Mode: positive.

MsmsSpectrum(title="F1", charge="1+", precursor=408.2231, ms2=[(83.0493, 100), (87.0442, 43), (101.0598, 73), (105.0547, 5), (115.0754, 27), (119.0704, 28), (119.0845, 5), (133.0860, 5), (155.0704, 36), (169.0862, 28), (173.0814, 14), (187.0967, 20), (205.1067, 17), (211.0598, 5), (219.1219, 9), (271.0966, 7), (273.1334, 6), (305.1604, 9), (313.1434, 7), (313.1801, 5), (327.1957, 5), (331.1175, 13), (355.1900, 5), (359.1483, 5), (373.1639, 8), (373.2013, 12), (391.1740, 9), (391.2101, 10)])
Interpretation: Likely formula C18H30O9 ([M+NH4]+, ion C18H34NO9+). Estimated probability 0.97. Retention time: 490 s.

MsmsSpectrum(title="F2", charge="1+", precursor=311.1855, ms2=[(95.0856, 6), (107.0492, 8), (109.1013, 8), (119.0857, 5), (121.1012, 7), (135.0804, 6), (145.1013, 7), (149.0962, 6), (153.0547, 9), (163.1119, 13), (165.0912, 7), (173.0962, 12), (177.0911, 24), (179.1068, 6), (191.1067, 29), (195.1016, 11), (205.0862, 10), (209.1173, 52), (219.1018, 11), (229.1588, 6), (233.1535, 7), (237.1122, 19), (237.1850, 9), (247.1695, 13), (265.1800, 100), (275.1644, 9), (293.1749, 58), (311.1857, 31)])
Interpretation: The ion is C17H27O5+. Estimated probability 1.00. Retention time: 491 s.

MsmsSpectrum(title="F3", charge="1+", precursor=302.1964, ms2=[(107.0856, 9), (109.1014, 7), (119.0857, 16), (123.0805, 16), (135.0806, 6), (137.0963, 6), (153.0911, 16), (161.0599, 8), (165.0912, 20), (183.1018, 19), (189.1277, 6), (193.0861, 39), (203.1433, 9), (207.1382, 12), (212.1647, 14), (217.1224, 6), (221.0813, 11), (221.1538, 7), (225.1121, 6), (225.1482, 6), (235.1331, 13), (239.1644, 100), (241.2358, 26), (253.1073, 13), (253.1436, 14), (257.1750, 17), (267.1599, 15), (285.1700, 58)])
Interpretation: Likely formula C15H24O5 ([M+NH4]+, ion C15H28NO5+). Estimated probability 0.98. Retention time: 492 s.
Chance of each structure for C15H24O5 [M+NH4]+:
CC1CCC2C(C)CCC3C(C)C(=O)OC(O1)C23OO (0.08)
Dihydroartemisinin, CC1CCC2C(C)C(O)OC3OC4(C)CCC1C32OO4 (0.07)
CC1CCC2C(C)(O)COC3OC4(C)CCC1C32OO4 (0.07)
CCC1CCC2(C)OOC13C(OC(=O)C(C)C3CC)O2 (0.06)
other (0.72)

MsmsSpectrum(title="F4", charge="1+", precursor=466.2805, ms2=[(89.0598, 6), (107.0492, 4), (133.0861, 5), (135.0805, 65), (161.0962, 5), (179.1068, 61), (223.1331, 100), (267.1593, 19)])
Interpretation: Likely formula C25H36O7 ([M+NH4]+, ion C25H40NO7+). Likely class: Benzene and substituted derivatives. Estimated probability 0.99. Retention time: 492 s.
Chance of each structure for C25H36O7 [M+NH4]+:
CC(C)(c1ccc(OCCOCCO)cc1)c1ccc(OCCOCCOCCO)cc1 (in silico) (0.21)
other (0.79)

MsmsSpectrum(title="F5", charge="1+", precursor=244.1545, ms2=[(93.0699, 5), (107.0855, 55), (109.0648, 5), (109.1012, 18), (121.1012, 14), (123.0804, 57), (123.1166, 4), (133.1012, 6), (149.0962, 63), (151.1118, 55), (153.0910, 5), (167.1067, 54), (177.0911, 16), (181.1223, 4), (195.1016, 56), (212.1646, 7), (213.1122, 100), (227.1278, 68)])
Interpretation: The ion is C12H22NO4+. Estimated probability 1.00. Retention time: 492 s.

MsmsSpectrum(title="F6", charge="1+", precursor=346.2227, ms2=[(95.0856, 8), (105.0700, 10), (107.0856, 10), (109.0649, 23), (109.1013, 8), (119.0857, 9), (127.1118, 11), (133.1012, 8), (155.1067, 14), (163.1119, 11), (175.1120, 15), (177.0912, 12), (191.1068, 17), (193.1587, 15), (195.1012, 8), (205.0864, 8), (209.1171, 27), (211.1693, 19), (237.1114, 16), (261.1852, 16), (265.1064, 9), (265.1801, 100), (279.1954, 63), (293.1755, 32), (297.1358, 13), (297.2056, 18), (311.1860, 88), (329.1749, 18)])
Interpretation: Likely formula C17H28O6 ([M+NH4]+, ion C17H32NO6+). Estimated probability 0.95. Retention time: 493 s.

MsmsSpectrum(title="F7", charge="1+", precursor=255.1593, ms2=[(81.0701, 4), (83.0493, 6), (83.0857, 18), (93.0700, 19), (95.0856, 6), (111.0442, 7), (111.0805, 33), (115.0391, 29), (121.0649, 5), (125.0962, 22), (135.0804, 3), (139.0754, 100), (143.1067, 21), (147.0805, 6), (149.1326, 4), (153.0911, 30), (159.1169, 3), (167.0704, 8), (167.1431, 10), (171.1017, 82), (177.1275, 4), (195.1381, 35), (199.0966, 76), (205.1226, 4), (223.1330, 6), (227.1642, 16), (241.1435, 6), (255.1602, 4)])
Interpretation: The ion is C14H23O4+. Estimated probability 0.93. Retention time: 493 s.

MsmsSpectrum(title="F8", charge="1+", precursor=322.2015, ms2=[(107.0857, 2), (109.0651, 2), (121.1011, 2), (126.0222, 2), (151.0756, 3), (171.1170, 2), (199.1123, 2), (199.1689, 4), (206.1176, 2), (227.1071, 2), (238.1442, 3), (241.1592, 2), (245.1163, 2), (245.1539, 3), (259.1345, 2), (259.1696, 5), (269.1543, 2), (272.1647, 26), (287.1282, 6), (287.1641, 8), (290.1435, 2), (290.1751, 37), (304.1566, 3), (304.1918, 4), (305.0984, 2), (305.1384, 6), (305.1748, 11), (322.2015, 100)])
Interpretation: The ion is C18H28NO4+. Estimated probability 1.00. Retention time: 493 s.

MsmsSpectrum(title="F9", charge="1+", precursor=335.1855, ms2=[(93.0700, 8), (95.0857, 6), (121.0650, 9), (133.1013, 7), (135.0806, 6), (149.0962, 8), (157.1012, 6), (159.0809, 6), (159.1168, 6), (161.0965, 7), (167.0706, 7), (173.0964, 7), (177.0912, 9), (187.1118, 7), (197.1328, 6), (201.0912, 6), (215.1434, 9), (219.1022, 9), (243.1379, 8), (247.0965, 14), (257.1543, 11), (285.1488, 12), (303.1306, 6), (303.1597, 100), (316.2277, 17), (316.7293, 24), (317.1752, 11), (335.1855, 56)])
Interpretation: The ion is C19H27O5+. Estimated probability 1.00. Retention time: 494 s.

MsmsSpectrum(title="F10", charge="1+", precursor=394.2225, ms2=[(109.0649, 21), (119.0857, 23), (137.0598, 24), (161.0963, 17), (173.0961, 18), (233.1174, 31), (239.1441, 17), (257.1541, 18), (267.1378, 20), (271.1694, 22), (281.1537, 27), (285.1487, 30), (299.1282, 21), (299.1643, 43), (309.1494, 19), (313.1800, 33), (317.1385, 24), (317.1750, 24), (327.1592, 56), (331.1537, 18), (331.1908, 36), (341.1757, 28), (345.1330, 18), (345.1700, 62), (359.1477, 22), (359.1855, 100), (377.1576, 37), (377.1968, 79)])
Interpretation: Likely formula C21H28O6 ([M+NH4]+, ion C21H32NO6+). Estimated probability 0.96. Retention time: 494 s.

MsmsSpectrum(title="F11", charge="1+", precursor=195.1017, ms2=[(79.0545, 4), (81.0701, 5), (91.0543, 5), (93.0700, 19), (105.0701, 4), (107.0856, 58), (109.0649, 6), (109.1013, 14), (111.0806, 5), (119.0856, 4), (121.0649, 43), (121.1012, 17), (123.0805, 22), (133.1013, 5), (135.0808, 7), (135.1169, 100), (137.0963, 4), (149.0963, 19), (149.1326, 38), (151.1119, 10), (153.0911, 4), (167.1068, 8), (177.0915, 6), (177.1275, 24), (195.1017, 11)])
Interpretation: The ion is C11H15O3+. Estimated probability 1.00. Co-elutes with F5, which gives this ion as a fragment: possibly formed in the source. Retention time: 494 s.

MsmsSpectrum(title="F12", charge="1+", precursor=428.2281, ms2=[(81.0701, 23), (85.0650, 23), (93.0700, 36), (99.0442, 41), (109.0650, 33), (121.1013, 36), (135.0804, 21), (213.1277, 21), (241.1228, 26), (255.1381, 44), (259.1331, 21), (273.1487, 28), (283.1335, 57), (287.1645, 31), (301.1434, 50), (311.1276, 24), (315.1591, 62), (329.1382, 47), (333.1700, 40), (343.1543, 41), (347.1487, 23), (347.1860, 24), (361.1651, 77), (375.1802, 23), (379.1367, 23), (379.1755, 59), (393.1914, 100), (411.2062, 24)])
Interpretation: Likely formula C21H30O8 ([M+NH4]+, ion C21H34NO8+). Estimated probability 0.97. Retention time: 495 s.

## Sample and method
Source given for the study: Ocean Environmental Samples
Instrument: Q Exactive
Study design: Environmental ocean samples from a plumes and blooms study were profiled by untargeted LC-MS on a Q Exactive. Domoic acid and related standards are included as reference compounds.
Method: Q Exactive LC-MS
Dataset: 220420 PlumesBlooms EnvMetabOrbi
Tags: Ocean
